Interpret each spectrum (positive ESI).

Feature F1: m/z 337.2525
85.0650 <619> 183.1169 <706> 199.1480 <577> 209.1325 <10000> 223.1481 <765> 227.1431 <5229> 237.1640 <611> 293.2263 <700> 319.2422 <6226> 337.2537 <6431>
Tentative composition C24H33O+. Confidence 0.84. Observed at 255 s.
Peaks:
- m/z 337.2537 C24H33O+ (precursor)
- m/z 319.2422 C24H31+ loss of H2O
- m/z 293.2263 C22H29+ loss of C2H4O
- m/z 237.1640 C18H21+ loss of C6H12O
- m/z 227.1431 C16H19O+ loss of C8H14
- m/z 223.1481 C17H19+ loss of C7H14O
- m/z 209.1325 C16H17+ loss of C8H16O
- m/z 199.1480 C15H19+ loss of C9H14O
- m/z 183.1169 C14H15+ loss of C10H18O
- m/z 85.0650 C5H9O+

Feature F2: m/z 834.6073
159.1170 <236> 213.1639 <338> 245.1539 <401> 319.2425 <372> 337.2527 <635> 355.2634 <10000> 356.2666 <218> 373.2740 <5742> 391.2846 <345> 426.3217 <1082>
The ion is C48H84NO10+. Confidence 0.95. Observed at 255 s.
Peaks:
- m/z 426.3217 C24H44NO5+
- m/z 373.2740 C24H37O3+
- m/z 355.2634 C24H35O2+
- m/z 337.2527 C24H33O+
- m/z 245.1539 C16H21O2+

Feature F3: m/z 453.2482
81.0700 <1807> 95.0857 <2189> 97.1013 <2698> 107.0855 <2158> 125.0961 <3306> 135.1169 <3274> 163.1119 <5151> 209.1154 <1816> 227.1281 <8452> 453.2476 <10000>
Tentative composition C24H37O8+. This ion alone may not settle the call. Confidence 0.83. Observed at 257 s.
Peaks:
- m/z 453.2476 C24H37O8+ (precursor)
- m/z 227.1281 C12H19O4+
- m/z 163.1119 C11H15O+
- m/z 135.1169 C10H15+
- m/z 125.0961 C8H13O+
- m/z 107.0855 C8H11+
- m/z 97.1013 C7H13+
- m/z 95.0857 C7H11+
- m/z 81.0700 C6H9+

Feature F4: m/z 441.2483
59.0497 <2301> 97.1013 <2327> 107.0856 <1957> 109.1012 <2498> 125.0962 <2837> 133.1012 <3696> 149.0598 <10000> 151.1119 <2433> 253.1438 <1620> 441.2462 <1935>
The ion is best explained as C23H37O8+. Observed at 258 s.
Peaks:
- m/z 441.2462 C23H37O8+ (precursor)
- m/z 253.1438 C14H21O4+ loss of C9H16O4
- m/z 151.1119 C10H15O+
- m/z 149.0598 C9H9O2+
- m/z 133.1012 C10H13+
- m/z 125.0962 C8H13O+
- m/z 109.1012 C8H13+
- m/z 107.0856 C8H11+
- m/z 97.1013 C7H13+
- m/z 59.0497 C3H7O+

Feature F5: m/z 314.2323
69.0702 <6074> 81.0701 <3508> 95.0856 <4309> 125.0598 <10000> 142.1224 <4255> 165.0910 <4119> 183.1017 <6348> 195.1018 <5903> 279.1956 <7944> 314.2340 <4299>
The ion is C17H32NO4+. Confidence 0.99. Observed at 263 s.
Peaks:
- m/z 314.2340 C17H32NO4+ (precursor)
- m/z 279.1956 C17H27O3+ loss of H2O + NH3
- m/z 183.1017 C10H15O3+ loss of C7H17NO
- m/z 165.0910 C10H13O2+ loss of C7H19NO2
- m/z 125.0598 C7H9O2+ loss of C10H23NO2
- m/z 95.0856 C7H11+
- m/z 81.0701 C6H9+
- m/z 69.0702 C5H9+

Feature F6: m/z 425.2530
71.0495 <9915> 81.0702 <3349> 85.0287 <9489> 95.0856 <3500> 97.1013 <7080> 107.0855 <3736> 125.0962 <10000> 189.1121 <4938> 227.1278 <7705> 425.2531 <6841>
Tentative composition C23H37O7+. This ion alone may not settle the call. Confidence 0.71. Observed at 263 s.
Peaks:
- m/z 425.2531 C23H37O7+ (precursor)
- m/z 227.1278 C12H19O4+ loss of C11H18O3
- m/z 189.1121 C9H17O4+
- m/z 125.0962 C8H13O+
- m/z 107.0855 C8H11+
- m/z 97.1013 C7H13+
- m/z 95.0856 C7H11+
- m/z 85.0287 C4H5O2+
- m/z 81.0702 C6H9+
- m/z 71.0495 C4H7O+

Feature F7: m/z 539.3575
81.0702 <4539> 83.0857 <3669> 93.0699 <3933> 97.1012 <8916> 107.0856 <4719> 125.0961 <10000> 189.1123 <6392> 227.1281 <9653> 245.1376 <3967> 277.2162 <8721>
Tentative composition C30H51O8+. Confidence 0.88. Observed at 267 s.
Peaks:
- m/z 277.2162 C18H29O2+
- m/z 245.1376 C12H21O5+
- m/z 227.1281 C12H19O4+
- m/z 189.1123 C9H17O4+
- m/z 125.0961 C8H13O+
- m/z 107.0856 C8H11+
- m/z 97.1012 C7H13+
- m/z 93.0699 C7H9+
- m/z 83.0857 C6H11+
- m/z 81.0702 C6H9+

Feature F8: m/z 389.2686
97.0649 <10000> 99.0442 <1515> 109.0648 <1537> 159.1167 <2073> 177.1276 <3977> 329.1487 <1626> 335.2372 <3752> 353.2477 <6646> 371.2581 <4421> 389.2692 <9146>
The ion is C24H37O4+. Likely class: Steroids and steroid derivatives. Confidence 1.00. Observed at 268 s.
Peaks:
- m/z 389.2692 C24H37O4+ (precursor)
- m/z 371.2581 C24H35O3+ loss of H2O
- m/z 353.2477 C24H33O2+ loss of 2 H2O
- m/z 335.2372 C24H31O+ loss of 3 H2O
- m/z 177.1276 C12H17O+
- m/z 159.1167 C12H15+
- m/z 109.0648 C7H9O+
- m/z 99.0442 C5H7O2+
- m/z 97.0649 C6H9O+

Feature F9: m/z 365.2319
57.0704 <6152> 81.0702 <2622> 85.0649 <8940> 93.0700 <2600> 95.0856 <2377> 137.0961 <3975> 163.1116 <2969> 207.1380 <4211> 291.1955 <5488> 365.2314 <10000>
Tentative composition C21H33O5+. This ion alone may not settle the call. Confidence 0.73. Observed at 269 s.
Peaks:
- m/z 365.2314 C21H33O5+ (precursor)
- m/z 291.1955 C18H27O3+ loss of C3H6O2
- m/z 207.1380 C13H19O2+ loss of C8H14O3
- m/z 163.1116 C11H15O+
- m/z 137.0961 C9H13O+
- m/z 95.0856 C7H11+
- m/z 93.0700 C7H9+
- m/z 85.0649 C5H9O+
- m/z 81.0702 C6H9+
- m/z 57.0704 C4H9+

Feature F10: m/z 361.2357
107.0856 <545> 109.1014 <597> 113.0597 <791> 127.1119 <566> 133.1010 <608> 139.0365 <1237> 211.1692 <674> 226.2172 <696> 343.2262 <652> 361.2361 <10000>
C20H34NaO4+; most likely C20H34O4 as [M+Na]+. No structure assigned. Confidence 0.91. Observed at 270 s.
Peaks:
- m/z 361.2361 C20H34NaO4+ (precursor)
- m/z 211.1692 C13H23O2+ loss of C7H11NaO2
- m/z 139.0365 C5H8NaO3+
- m/z 133.1010 C10H13+
- m/z 127.1119 C8H15O+
- m/z 113.0597 C6H9O2+
- m/z 109.1014 C8H13+
- m/z 107.0856 C8H11+

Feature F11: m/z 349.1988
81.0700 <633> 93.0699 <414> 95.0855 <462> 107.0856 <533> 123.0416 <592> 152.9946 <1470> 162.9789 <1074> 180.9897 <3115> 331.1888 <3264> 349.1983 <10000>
C18H30NaO5+; most likely C18H30O5 as [M+Na]+. No structure assigned. Confidence 0.93. Observed at 279 s.
Peaks:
- m/z 349.1983 C18H30NaO5+ (precursor)
- m/z 331.1888 C18H28NaO4+ loss of H2O
- m/z 123.0416 C5H8NaO2+
- m/z 107.0856 C8H11+
- m/z 95.0855 C7H11+
- m/z 93.0699 C7H9+
- m/z 81.0700 C6H9+

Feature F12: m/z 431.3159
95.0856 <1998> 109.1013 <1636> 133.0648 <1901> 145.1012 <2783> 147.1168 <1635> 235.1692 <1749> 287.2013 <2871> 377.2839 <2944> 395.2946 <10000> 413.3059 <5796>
The ion is C27H43O4+. Likely class: Steroids and steroid derivatives. Confidence 1.00. Observed at 279 s.
Peaks:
- m/z 413.3059 C27H41O3+ loss of H2O
- m/z 395.2946 C27H39O2+ loss of 2 H2O
- m/z 377.2839 C27H37O+ loss of 3 H2O
- m/z 287.2013 C19H27O2+ loss of C8H16O2
- m/z 235.1692 C15H23O2+ loss of C12H20O2
- m/z 147.1168 C11H15+
- m/z 145.1012 C11H13+
- m/z 133.0648 C9H9O+
- m/z 109.1013 C8H13+
- m/z 95.0856 C7H11+

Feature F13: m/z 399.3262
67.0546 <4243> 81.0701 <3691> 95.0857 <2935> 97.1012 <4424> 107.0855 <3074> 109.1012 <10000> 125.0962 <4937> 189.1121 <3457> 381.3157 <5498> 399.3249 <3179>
The ion is C27H43O2+. Confidence 1.00. Observed at 280 s.
Peaks:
- m/z 399.3249 C27H43O2+ (precursor)
- m/z 381.3157 C27H41O+ loss of H2O
- m/z 125.0962 C8H13O+
- m/z 109.1012 C8H13+
- m/z 107.0855 C8H11+
- m/z 97.1012 C7H13+
- m/z 95.0857 C7H11+
- m/z 81.0701 C6H9+
- m/z 67.0546 C5H7+

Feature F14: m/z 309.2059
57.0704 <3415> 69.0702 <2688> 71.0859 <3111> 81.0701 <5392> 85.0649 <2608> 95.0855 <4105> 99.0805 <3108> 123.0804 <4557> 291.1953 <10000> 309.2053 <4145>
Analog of FA 18:3;O; mass difference +13.9793, +O -H2. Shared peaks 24, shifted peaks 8. Formula C18H28O4, [M+H]+. The scaffold is a hypothesis. Observed at 288 s.
Peaks:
- m/z 309.2053 C18H29O4+ (precursor)
- m/z 291.1953 C18H27O3+ loss of H2O
- m/z 123.0804 C8H11O+ loss of C10H18O3
- m/z 99.0805 C6H11O+
- m/z 95.0855 C7H11+
- m/z 85.0649 C5H9O+
- m/z 81.0701 C6H9+
- m/z 71.0859 C5H11+
- m/z 69.0702 C5H9+
- m/z 57.0704 C4H9+

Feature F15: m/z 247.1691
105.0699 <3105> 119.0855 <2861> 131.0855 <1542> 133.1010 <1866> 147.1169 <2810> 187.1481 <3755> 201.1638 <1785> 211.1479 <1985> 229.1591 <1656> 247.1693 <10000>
The ion is C16H23O2+. Confidence 1.00. Observed at 290 s.
Peaks:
- m/z 247.1693 C16H23O2+ (precursor)
- m/z 229.1591 C16H21O+ loss of H2O
- m/z 211.1479 C16H19+ loss of 2 H2O
- m/z 201.1638 C15H21+ loss of CH2O2
- m/z 187.1481 C14H19+ loss of C2H4O2
- m/z 147.1169 C11H15+ loss of C5H8O2
- m/z 133.1010 C10H13+ loss of C6H10O2
- m/z 131.0855 C10H11+ loss of C6H12O2
- m/z 119.0855 C9H11+ loss of C7H12O2
- m/z 105.0699 C8H9+ loss of C8H14O2

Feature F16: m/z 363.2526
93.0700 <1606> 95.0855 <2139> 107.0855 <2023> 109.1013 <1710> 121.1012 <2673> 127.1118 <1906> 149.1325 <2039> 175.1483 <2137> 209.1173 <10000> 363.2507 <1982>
The ion is C22H35O4+. Confidence 0.99. Observed at 301 s.
Peaks:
- m/z 363.2507 C22H35O4+ (precursor)
- m/z 209.1173 C12H17O3+ loss of C10H18O
- m/z 175.1483 C13H19+ loss of C9H16O4
- m/z 149.1325 C11H17+
- m/z 127.1118 C8H15O+
- m/z 121.1012 C9H13+
- m/z 109.1013 C8H13+
- m/z 107.0855 C8H11+
- m/z 95.0855 C7H11+
- m/z 93.0700 C7H9+

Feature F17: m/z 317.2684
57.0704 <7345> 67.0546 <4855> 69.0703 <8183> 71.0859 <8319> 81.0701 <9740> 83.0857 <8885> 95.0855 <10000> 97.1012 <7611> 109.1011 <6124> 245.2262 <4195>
The ion is C18H37O4+. Likely class: Fatty Acyls. Confidence 1.00. Observed at 302 s.
Peaks:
- m/z 245.2262 C18H29+ loss of H8O4
- m/z 109.1011 C8H13+
- m/z 97.1012 C7H13+
- m/z 95.0855 C7H11+
- m/z 83.0857 C6H11+
- m/z 81.0701 C6H9+
- m/z 71.0859 C5H11+
- m/z 69.0703 C5H9+
- m/z 67.0546 C5H7+
- m/z 57.0704 C4H9+

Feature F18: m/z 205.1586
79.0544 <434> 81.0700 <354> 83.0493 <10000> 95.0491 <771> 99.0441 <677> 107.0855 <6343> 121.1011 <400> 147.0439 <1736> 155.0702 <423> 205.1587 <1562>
The ion is C14H21O+. Confidence 1.00. Observed at 310 s.
Peaks:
- m/z 205.1587 C14H21O+ (precursor)
- m/z 107.0855 C8H11+ loss of C6H10O
- m/z 95.0491 C6H7O+ loss of C8H14
- m/z 83.0493 C5H7O+ loss of C9H14
- m/z 79.0544 C6H7+ loss of C8H14O

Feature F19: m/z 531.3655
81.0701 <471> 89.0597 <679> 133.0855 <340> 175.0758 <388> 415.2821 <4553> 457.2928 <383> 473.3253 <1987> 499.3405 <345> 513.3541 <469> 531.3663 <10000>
C30H52NaO6+; most likely C30H52O6 as [M+Na]+. No structure assigned. Confidence 0.97. Observed at 313 s.
Peaks:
- m/z 531.3663 C30H52NaO6+ (precursor)
- m/z 513.3541 C30H50NaO5+ loss of H2O
- m/z 499.3405 C29H48NaO5+ loss of CH4O
- m/z 457.2928 C26H42NaO5+ loss of C4H10O
- m/z 415.2821 C24H40NaO4+ loss of C6H12O2
- m/z 175.0758 C11H11O2+
- m/z 81.0701 C6H9+

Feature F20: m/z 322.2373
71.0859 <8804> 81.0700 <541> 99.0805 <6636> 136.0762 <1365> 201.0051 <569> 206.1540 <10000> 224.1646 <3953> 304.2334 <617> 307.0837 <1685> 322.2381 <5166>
The ion is C19H32NO3+. Confidence 0.99. Observed at 316 s.
Peaks:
- m/z 322.2381 C19H32NO3+ (precursor)
- m/z 224.1646 C13H22NO2+ loss of C6H10O
- m/z 206.1540 C13H20NO+ loss of C6H12O2
- m/z 136.0762 C8H10NO+ loss of C11H22O2
- m/z 99.0805 C6H11O+
- m/z 81.0700 C6H9+
- m/z 71.0859 C5H11+

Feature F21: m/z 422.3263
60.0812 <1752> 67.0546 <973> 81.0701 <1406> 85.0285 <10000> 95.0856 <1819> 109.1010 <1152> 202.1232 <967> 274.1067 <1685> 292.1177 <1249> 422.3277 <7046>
The ion is C25H44NO4+. Likely class: Fatty Acyls. Confidence 1.00. Observed at 316 s.
Peaks:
- m/z 422.3277 C25H44NO4+ (precursor)
- m/z 202.1232 C13H16NO+
- m/z 109.1010 C8H13+
- m/z 95.0856 C7H11+
- m/z 85.0285 C4H5O2+
- m/z 81.0701 C6H9+
- m/z 67.0546 C5H7+
- m/z 60.0812 C3H10N+

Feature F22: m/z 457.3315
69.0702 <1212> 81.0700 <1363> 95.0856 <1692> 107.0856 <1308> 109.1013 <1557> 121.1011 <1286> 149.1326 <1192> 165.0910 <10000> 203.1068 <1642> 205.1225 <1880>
The ion is C29H45O4+. Likely class: Prenol lipids. Confidence 1.00. Observed at 317 s.
Peaks:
- m/z 205.1225 C13H17O2+
- m/z 203.1068 C13H15O2+
- m/z 165.0910 C10H13O2+
- m/z 149.1326 C11H17+
- m/z 121.1011 C9H13+
- m/z 109.1013 C8H13+
- m/z 107.0856 C8H11+
- m/z 95.0856 C7H11+
- m/z 81.0700 C6H9+
- m/z 69.0702 C5H9+

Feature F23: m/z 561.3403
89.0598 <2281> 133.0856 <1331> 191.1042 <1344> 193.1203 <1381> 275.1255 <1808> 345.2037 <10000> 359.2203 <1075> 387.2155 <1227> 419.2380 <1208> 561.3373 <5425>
C30H50NaO8+; most likely C30H50O8 as [M+Na]+. No structure assigned. Confidence 0.92. Observed at 317 s.
Peaks:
- m/z 561.3373 C30H50NaO8+ (precursor)
- m/z 387.2155 C21H32NaO5+ loss of C9H18O3
- m/z 359.2203 C20H32NaO4+
- m/z 345.2037 C19H30NaO4+
- m/z 275.1255 C14H20NaO4+
- m/z 193.1203 C10H18NaO2+
- m/z 191.1042 C10H16NaO2+

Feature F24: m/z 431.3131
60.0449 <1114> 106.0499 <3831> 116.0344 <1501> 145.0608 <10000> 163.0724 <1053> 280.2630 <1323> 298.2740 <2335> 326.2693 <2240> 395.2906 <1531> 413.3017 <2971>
C22H43N2O6+; most likely C22H42N2O6 as [M+H]+. No structure assigned. Confidence 0.96. Observed at 317 s.
Peaks:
- m/z 413.3017 C22H41N2O5+ loss of H2O
- m/z 395.2906 C22H39N2O4+ loss of 2 H2O
- m/z 326.2693 C19H36NO3+ loss of C3H7NO3
- m/z 298.2740 C18H36NO2+ loss of C4H7NO4
- m/z 280.2630 C18H34NO+ loss of C4H9NO5
- m/z 145.0608 C5H9N2O3+
- m/z 116.0344 C4H6NO3+
- m/z 106.0499 C3H8NO3+
- m/z 60.0449 C2H6NO+
Possible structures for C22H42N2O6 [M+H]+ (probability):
- N-3-hydroxy-13-methyl-hexadecanoyl glycyl-serine, CC(C)CCCCCCCCCCCC(O)CC(=O)NCC(=O)NC(CO)C(=O)O: 30%
- CCCCCCCCCCCCCCC(O)CC(=O)NCC(=O)NC(CO)C(=O)O (in silico): 3%
- CCCC(C)CCCCCCCCCC(O)CC(=O)NCC(=O)NC(CO)C(=O)O: 3%
- something else: 64%

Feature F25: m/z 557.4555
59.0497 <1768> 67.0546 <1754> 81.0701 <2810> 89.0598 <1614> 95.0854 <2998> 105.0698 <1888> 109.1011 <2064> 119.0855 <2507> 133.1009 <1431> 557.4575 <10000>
The ion is C36H61O4+. Likely class: Fatty Acyls. Confidence 1.00. Observed at 318 s.
Peaks:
- m/z 557.4575 C36H61O4+ (precursor)
- m/z 133.1009 C10H13+
- m/z 119.0855 C9H11+
- m/z 109.1011 C8H13+
- m/z 105.0698 C8H9+
- m/z 95.0854 C7H11+
- m/z 81.0701 C6H9+
- m/z 67.0546 C5H7+
- m/z 59.0497 C3H7O+

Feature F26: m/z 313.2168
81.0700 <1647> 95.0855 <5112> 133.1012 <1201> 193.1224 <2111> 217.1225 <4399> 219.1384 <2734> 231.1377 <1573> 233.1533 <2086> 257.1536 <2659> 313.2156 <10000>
The ion is C21H29O2+. Confidence 1.00. Observed at 319 s.
Peaks:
- m/z 313.2156 C21H29O2+ (precursor)
- m/z 257.1536 C17H21O2+ loss of C4H8
- m/z 233.1533 C15H21O2+ loss of C6H8
- m/z 231.1377 C15H19O2+ loss of C6H10
- m/z 219.1384 C14H19O2+ loss of C7H10
- m/z 217.1225 C14H17O2+ loss of C7H12
- m/z 193.1224 C12H17O2+ loss of C9H12
- m/z 133.1012 C10H13+ loss of C11H16O2
- m/z 95.0855 C7H11+
- m/z 81.0700 C6H9+

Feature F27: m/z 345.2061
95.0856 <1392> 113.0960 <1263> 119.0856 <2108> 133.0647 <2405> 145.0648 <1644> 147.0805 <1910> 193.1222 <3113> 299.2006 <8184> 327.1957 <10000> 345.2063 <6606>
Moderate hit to 11-Nor-9-carboxy-.DELTA.9-THC, c1(O)cc(CCCCC)cc2c1C1C=C(C(=O)O)CCC1C(C)(C)O2; C21H28O4 as [M+H]+. The formula is firmer than the structure. May be an in-source fragment of F23. Observed at 321 s.
Peaks:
- m/z 345.2063 C21H29O4+ (precursor)
- m/z 327.1957 C21H27O3+ loss of H2O
- m/z 299.2006 C20H27O2+ loss of CH2O2
- m/z 193.1222 C12H17O2+ loss of C9H12O2
- m/z 147.0805 C10H11O+ loss of C11H18O3
- m/z 119.0856 C9H11+
- m/z 95.0856 C7H11+

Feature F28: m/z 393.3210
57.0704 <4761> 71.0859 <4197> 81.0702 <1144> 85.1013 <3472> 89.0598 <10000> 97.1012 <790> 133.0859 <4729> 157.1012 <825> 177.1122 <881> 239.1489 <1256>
The ion is C21H45O6+. Likely class: Organooxygen compounds. Confidence 1.00. Observed at 324 s.
Peaks:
- m/z 239.1489 C10H23O6+ loss of C11H22
- m/z 157.1012 C12H13+
- m/z 97.1012 C7H13+
- m/z 85.1013 C6H13+
- m/z 81.0702 C6H9+
- m/z 71.0859 C5H11+
- m/z 57.0704 C4H9+

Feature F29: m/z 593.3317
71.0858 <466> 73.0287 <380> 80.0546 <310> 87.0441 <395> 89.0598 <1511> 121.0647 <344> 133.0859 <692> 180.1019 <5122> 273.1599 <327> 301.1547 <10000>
The ion is C33H45N4O6+. Likely class: Tetrapyrroles and derivatives. Confidence 1.00. Observed at 326 s.
Peaks:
- m/z 301.1547 C17H21N2O3+
- m/z 180.1019 C10H14NO2+
- m/z 71.0858 C5H11+

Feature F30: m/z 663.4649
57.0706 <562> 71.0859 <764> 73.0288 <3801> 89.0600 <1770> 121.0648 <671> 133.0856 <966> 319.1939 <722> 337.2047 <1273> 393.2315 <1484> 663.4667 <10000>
C33H68NaO11+; most likely C33H68O11 as [M+Na]+. No structure assigned. This ion alone may not settle the call. Confidence 0.92. Observed at 362 s.
Peaks:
- m/z 663.4667 C33H68NaO11+ (precursor)
- m/z 133.0856 C6H13O3+
- m/z 121.0648 C8H9O+
- m/z 89.0600 C4H9O2+
- m/z 73.0288 C3H5O2+
- m/z 71.0859 C5H11+
- m/z 57.0706 C4H9+

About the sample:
Sample origin: Homo sapiens
Instrument: Q Exactive
Preparation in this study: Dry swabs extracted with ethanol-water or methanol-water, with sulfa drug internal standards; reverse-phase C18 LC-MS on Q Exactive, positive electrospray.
This injection: extract: ethanol-water (9:1); treatment: bacteriophage therapy with antibiotics; clinical group: Staphylococcus aureus device infection; time: day 20; material: feces swab; method: C18 reverse phase, positive ESI, Q Exactive
Title: Bacteriophage
